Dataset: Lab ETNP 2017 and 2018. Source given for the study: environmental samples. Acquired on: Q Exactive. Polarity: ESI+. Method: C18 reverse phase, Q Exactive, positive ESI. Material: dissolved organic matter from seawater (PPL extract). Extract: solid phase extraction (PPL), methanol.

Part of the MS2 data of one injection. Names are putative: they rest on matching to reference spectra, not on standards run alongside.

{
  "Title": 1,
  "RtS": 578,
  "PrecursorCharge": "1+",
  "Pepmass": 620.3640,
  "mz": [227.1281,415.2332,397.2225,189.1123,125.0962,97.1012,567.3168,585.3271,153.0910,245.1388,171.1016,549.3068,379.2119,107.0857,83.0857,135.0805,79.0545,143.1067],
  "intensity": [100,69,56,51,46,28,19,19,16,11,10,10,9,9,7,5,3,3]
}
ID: Fragment formulas: 415.2332 C21H35O8+, 397.2225 C21H33O7+, 227.1281 C12H19O4+, 189.1123 C9H17O4+, 125.0962 C8H13O+, 97.1012 C7H13+. Best ion formula, uncertain: C30H54NO12+.

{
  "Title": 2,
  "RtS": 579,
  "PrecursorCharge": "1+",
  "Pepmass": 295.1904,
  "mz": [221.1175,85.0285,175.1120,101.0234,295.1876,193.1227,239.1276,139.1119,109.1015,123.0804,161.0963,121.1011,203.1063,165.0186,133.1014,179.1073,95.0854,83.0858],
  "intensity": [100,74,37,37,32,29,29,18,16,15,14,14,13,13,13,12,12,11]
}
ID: Fragment formulas: 221.1175 C13H17O3+, 175.1120 C12H15O+, 101.0234 C4H5O3+, 85.0285 C4H5O2+. C17H27O4+; most likely C17H26O4 as [M+H]+. No structure assigned.

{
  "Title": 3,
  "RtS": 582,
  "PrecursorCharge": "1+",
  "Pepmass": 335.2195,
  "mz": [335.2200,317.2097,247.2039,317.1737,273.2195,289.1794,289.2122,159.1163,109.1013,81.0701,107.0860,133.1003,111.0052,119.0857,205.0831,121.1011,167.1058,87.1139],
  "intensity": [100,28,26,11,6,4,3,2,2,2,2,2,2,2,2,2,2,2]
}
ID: Assigned ions: 317.2097 C18H30NaO3+, 273.2195 C17H30NaO+, 247.2039 C15H28NaO+, 159.1163 C12H15+. C18H32NaO4+; most likely C18H32O4 as [M+Na]+. No structure assigned.

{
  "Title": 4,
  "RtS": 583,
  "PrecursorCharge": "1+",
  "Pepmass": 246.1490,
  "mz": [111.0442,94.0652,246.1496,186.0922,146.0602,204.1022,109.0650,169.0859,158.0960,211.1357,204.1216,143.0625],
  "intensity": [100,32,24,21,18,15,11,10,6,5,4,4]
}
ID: Main product ions: 186.0922 C12H12NO+, 146.0602 C9H8NO+, 111.0442 C6H7O2+, 94.0652 C6H8N+. C15H20NO2+; most likely C15H19NO2 as [M+H]+. No structure assigned.

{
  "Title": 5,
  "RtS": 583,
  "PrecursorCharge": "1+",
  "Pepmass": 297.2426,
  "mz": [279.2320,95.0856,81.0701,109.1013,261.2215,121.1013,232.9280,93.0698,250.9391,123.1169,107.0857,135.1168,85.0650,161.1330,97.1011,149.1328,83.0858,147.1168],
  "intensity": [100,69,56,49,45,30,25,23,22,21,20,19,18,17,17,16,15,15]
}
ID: Fragments: 279.2320 C18H31O2+, 109.1013 C8H13+, 95.0856 C7H11+, 81.0701 C6H9+. The ion is C18H33O3+.

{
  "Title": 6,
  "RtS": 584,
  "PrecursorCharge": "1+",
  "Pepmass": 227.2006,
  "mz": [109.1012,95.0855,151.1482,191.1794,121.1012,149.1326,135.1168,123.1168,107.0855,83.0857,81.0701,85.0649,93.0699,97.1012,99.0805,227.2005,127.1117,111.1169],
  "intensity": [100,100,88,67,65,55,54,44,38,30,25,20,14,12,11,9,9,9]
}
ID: The ion is C14H27O2+.

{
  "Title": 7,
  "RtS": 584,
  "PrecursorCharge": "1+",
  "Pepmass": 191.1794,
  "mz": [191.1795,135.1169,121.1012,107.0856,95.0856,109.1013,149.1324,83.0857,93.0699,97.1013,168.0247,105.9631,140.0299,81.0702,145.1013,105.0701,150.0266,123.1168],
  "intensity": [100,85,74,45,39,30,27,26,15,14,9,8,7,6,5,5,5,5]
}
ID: Peaks explained: 135.1169 C10H15+, 121.1012 C9H13+. The ion is C14H23+.

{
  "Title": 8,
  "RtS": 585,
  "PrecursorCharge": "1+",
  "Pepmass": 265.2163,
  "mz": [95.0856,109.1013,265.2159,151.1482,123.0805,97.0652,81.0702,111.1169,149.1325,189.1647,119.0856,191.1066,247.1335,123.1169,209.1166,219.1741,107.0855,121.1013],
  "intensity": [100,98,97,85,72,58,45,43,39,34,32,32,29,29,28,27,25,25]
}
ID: Peaks explained: 151.1482 C11H19+, 123.0805 C8H11O+, 109.1013 C8H13+, 97.0652 C6H9O+, 95.0856 C7H11+, 81.0702 C6H9+. The ion is C17H29O2+.

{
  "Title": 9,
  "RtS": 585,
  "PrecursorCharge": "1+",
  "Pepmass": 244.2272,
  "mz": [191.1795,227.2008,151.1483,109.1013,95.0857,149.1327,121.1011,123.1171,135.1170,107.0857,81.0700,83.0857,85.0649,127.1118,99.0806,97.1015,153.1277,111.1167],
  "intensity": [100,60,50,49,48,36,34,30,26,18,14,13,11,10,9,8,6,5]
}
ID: Assigned ions: 227.2008 C14H27O2+, 191.1795 C14H23+, 151.1483 C11H19+, 109.1013 C8H13+. The ion is C14H30NO2+.

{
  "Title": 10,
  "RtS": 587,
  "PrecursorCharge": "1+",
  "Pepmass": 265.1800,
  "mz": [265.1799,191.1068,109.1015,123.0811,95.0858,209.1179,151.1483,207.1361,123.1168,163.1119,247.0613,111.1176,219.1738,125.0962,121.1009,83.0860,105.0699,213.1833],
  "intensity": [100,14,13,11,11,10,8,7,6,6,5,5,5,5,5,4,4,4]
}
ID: Fragments: 209.1179 C12H17O3+, 191.1068 C12H15O2+, 151.1483 C11H19+, 123.0811 C8H11O+, 109.1015 C8H13+, 95.0858 C7H11+. The ion is C16H25O3+.

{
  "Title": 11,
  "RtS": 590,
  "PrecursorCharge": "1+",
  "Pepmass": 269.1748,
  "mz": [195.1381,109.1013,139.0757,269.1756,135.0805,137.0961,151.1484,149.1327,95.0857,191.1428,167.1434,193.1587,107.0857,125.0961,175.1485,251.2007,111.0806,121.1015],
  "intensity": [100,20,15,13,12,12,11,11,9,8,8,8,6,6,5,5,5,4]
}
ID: Peaks explained: 195.1381 C12H19O2+, 139.0757 C8H11O2+, 135.0805 C9H11O+, 109.1013 C8H13+. C15H25O4+; most likely C15H24O4 as [M+H]+. No structure assigned.

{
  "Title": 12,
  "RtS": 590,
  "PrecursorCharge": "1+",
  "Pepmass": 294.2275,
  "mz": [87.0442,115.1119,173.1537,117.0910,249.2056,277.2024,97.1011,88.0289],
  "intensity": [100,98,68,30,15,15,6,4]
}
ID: Assigned ions: 173.1537 C10H21O2+, 115.1119 C7H15O+, 87.0442 C4H7O2+. C14H32NO5+; most likely C14H28O5 as [M+NH4]+. No structure assigned.
Chance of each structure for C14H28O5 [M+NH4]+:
- 2-[2-(2-butoxypropoxy)propoxy]propyl formate, CCCCOC(C)COC(C)COC(C)COC=O, p=9%
- CCCCOCC(C)OCC(C)OCC(C)OC=O (in silico), p=7%
- CCCCOCCCOCCCOCCCOC=O (in silico), p=3%
- 2-[2-(2-butan-2-yloxypropoxy)propoxy]propyl formate, CCC(C)OC(C)COC(C)COC(C)COC=O, p=3%
- other, p=78%

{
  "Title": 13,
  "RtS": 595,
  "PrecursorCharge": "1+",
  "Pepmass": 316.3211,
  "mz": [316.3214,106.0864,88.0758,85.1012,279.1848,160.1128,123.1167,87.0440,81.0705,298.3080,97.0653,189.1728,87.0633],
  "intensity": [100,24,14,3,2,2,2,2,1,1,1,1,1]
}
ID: Main product ions: 123.1167 C9H15+, 87.0440 C4H7O2+, 85.1012 C6H13+. The ion is C19H42NO2+.

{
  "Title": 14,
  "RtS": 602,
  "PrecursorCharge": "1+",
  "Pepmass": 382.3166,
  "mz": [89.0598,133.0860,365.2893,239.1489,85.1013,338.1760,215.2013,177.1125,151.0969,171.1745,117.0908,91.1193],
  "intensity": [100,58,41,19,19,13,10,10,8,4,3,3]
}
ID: Fragments: 133.0860 C6H13O3+, 89.0598 C4H9O2+. C19H44NO6+; most likely C19H40O6 as [M+NH4]+. No structure assigned.
Chance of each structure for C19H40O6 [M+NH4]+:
- 3,6,9,12,15-Pentaoxatetracosan-1-ol, CCCCCCCCCOCCOCCOCCOCCOCCO, p=30%
- CC(C)CCCCCCOCCOCCOCCOCCOCCO, p=5%
- CCCCCC(C)CCOCCOCCOCCOCCOCCO, p=3%
- other, p=62%

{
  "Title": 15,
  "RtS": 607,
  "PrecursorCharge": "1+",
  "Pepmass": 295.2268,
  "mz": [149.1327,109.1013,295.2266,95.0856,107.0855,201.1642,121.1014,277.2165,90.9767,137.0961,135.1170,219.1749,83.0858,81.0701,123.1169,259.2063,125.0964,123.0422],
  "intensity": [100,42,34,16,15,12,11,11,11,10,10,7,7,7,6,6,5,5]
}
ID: Fragment formulas: 149.1327 C11H17+, 109.1013 C8H13+. The ion is C18H31O3+.

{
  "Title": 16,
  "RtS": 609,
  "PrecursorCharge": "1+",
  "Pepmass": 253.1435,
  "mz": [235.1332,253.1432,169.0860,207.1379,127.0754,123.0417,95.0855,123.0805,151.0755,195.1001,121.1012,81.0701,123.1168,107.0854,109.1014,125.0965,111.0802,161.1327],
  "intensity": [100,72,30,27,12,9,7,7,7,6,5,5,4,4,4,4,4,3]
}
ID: Fragments: 235.1332 C14H19O3+, 169.0860 C9H13O3+. C14H21O4+; most likely C14H20O4 as [M+H]+. No structure assigned.
Chance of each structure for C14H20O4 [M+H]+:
- CCC(C)C(=O)C1=C(O)C(C)=C(O)C(C)(C)C1=O, p=7%
- CC1=C(O)C(C)(C)C(=O)C(C(=O)CC(C)C)=C1O, p=6%
- 6-butyl-4-hydroxy-3-pentanoylpyran-2-one, CCCCC(=O)c1c(O)cc(CCCC)oc1=O, p=3%
- other, p=84%

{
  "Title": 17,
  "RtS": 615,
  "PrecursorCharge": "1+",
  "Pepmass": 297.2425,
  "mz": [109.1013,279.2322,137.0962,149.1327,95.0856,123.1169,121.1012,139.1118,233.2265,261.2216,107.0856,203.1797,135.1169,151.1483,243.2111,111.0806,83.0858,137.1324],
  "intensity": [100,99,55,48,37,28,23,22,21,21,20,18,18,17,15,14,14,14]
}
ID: Fragment formulas: 279.2322 C18H31O2+, 149.1327 C11H17+, 137.0962 C9H13O+, 109.1013 C8H13+. C18H33O3+; most likely C18H32O3 as [M+H]+. No structure assigned.

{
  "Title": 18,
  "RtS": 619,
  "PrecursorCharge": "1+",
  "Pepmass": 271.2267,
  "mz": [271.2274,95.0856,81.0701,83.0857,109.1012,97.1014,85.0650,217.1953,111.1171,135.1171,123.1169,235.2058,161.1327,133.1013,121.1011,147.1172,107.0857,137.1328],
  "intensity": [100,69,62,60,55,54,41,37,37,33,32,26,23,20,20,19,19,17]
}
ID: Main product ions: 109.1012 C8H13+, 97.1014 C7H13+, 95.0856 C7H11+, 85.0650 C5H9O+, 83.0857 C6H11+, 81.0701 C6H9+. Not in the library, but it fragments like 12-Hydroxy lauric acid (O=C(O)CCCCCCCCCCCO) offset by +54.0470 = +C4H6. (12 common, 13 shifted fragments) So [M+H]+ of C16H30O3. Treat the relationship as a lead only.

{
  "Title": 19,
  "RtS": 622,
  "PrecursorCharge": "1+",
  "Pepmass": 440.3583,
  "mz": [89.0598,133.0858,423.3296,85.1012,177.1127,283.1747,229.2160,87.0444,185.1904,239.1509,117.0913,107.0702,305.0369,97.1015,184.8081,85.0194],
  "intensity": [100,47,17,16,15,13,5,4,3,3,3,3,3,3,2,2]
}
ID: Assigned ions: 133.0858 C6H13O3+, 89.0598 C4H9O2+, 85.1012 C6H13+. C22H50NO7+; most likely C22H46O7 as [M+NH4]+. No structure assigned.
Chance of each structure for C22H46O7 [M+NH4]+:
- CCCCCCCCCCOCCOCCOCCOCCOCCOCCO, p=45%
- CC(C)CCCCCCCOCCOCCOCCOCCOCCOCCO, p=6%
- other, p=49%

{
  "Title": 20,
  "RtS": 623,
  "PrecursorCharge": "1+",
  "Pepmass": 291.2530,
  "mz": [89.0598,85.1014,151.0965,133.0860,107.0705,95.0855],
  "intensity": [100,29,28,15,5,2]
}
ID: Fragments: 151.0965 C6H15O4+, 107.0705 C4H11O3+, 85.1014 C6H13+. C16H35O4+; most likely C16H34O4 as [M+H]+. No structure assigned. Class: Organooxygen compounds.
Chance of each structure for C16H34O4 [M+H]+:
- 2-[2-(2-decoxyethoxy)ethoxy]ethanol, CCCCCCCCCCOCCOCCOCCO, p=30%
- 2-[2-[2-(8-methylnonoxy)ethoxy]ethoxy]ethanol, CC(C)CCCCCCCOCCOCCOCCO, p=16%
- 2-[2-[2-(7-methylnonoxy)ethoxy]ethoxy]ethanol, CCC(C)CCCCCCOCCOCCOCCO, p=6%
- 2-[2-[2-(3-methylnonoxy)ethoxy]ethoxy]ethanol, CCCCCCC(C)CCOCCOCCOCCO, p=6%
- other, p=42%

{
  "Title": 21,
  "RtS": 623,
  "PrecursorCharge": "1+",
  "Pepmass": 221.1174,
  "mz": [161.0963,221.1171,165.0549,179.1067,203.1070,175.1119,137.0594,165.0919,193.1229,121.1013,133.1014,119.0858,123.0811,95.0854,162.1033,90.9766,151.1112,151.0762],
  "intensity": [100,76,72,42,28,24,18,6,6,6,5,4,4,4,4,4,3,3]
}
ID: Fragment formulas: 165.0549 C9H9O3+, 161.0963 C11H13O+. The ion is C13H17O3+.

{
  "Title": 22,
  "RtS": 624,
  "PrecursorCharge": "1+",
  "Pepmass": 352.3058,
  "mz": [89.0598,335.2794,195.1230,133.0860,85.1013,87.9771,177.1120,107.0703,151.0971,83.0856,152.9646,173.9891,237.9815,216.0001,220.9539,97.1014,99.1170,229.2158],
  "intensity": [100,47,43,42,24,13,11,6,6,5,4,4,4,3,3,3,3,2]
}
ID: Fragment formulas: 335.2794 C18H39O5+, 195.1230 C8H19O5+, 107.0703 C4H11O3+, 85.1013 C6H13+. C18H42NO5+; most likely C18H38O5 as [M+NH4]+. No structure assigned. Class: Organooxygen compounds.
Chance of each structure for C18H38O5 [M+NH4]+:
- 2-[2-[2-(2-decoxyethoxy)ethoxy]ethoxy]ethanol, CCCCCCCCCCOCCOCCOCCOCCO, p=37%
- 2-[2-[2-[2-(8-methylnonoxy)ethoxy]ethoxy]ethoxy]ethanol, CC(C)CCCCCCCOCCOCCOCCOCCO, p=5%
- other, p=58%

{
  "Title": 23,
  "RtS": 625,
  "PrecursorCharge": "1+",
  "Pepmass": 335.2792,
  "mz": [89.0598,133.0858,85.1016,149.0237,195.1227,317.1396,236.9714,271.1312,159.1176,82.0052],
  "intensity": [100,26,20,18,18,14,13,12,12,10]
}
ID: Peaks explained: 195.1227 C8H19O5+, 85.1016 C6H13+. C18H39O5+; most likely C18H38O5 as [M+H]+. No structure assigned. Class: Organooxygen compounds.
Chance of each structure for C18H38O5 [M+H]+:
- 2-[2-[2-(2-decoxyethoxy)ethoxy]ethoxy]ethanol, CCCCCCCCCCOCCOCCOCCOCCO, p=44%
- 2-[2-[2-[2-(8-methylnonoxy)ethoxy]ethoxy]ethoxy]ethanol, CC(C)CCCCCCCOCCOCCOCCOCCO, p=4%
- 2-[2-[2-[2-(3-methylnonoxy)ethoxy]ethoxy]ethoxy]ethanol, CCCCCCC(C)CCOCCOCCOCCOCCO, p=3%
- other, p=49%

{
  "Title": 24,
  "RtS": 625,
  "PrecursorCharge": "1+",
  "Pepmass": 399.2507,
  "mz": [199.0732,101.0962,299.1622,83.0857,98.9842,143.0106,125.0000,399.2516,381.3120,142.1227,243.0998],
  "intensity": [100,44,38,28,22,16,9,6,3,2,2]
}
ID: Assigned ions: 299.1622 C12H28O6P+, 199.0732 C6H16O5P+, 143.0106 C2H8O5P+, 101.0962 C6H13O+, 98.9842 H4O4P+, 83.0857 C6H11+. C18H39O7P, seen as [M+H]+. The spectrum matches Tri(butoxyethyl)phosphate, CCCCOCCOP(=O)(OCCOCCCC)OCCOCCCC (MSI level 2). Class: Organic phosphoric acids and derivatives.

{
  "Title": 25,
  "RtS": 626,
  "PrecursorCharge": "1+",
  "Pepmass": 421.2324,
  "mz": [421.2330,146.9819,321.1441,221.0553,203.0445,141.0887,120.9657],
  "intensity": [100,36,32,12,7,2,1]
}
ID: Fragments: 321.1441 C12H27NaO6P+, 221.0553 C6H15NaO5P+, 146.9819 C2H5NaO4P+. C18H39NaO7P+; most likely C18H39O7P as [M+Na]+. No structure assigned. Class: Organic phosphoric acids and derivatives.
Chance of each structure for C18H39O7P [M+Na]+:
- Tri(butoxyethyl)phosphate, CCCCOCCOP(=O)(OCCOCCCC)OCCOCCCC, p=17%
- other, p=83%

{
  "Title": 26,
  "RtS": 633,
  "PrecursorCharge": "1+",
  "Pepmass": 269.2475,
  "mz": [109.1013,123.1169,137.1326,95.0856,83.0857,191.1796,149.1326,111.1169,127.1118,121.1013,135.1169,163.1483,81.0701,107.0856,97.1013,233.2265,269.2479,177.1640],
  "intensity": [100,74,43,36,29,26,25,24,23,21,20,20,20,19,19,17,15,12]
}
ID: Peaks explained: 123.1169 C9H15+, 109.1013 C8H13+. C17H33O2+; most likely C17H32O2 as [M+H]+. No structure assigned.

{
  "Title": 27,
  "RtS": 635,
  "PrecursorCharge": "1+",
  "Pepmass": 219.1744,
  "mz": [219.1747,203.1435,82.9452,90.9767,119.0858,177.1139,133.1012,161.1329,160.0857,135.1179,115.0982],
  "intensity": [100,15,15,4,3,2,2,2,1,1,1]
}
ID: Fragment formulas: 203.1435 C14H19O+, 161.1329 C12H17+, 135.1179 C10H15+, 133.1012 C10H13+, 119.0858 C9H11+. The ion is C15H23O+.
Chance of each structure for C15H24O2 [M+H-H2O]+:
- 3,5-Di-tert-butyl-4-hydroxybenzyl alcohol, CC(C)(C)c1cc(CO)cc(C(C)(C)C)c1O, p=30%
- other, p=70%

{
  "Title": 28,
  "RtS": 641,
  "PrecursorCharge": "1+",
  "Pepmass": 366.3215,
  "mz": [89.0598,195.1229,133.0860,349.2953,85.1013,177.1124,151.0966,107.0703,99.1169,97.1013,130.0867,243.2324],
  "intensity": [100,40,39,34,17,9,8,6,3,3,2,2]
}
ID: Main product ions: 349.2953 C19H41O5+, 195.1229 C8H19O5+, 151.0966 C6H15O4+, 85.1013 C6H13+. C19H44NO5+; most likely C19H40O5 as [M+NH4]+. No structure assigned. Class: Organooxygen compounds.
Chance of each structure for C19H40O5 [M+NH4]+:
- 2-[2-[2-(2-undecoxyethoxy)ethoxy]ethoxy]ethanol, CCCCCCCCCCCOCCOCCOCCOCCO, p=49%
- other, p=51%

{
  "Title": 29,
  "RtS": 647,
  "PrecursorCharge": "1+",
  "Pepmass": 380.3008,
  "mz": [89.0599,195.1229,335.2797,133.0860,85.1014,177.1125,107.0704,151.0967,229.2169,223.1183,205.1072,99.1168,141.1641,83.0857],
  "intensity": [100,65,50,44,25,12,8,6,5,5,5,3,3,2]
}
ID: C19H42NO6+; most likely C19H38O6 as [M+NH4]+. No structure assigned. Class: Carboxylic acids and derivatives.
Chance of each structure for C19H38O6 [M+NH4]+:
- CCCCCCCCCCOCCOCCOCCOCCOC=O (in silico), p=18%
- other, p=82%
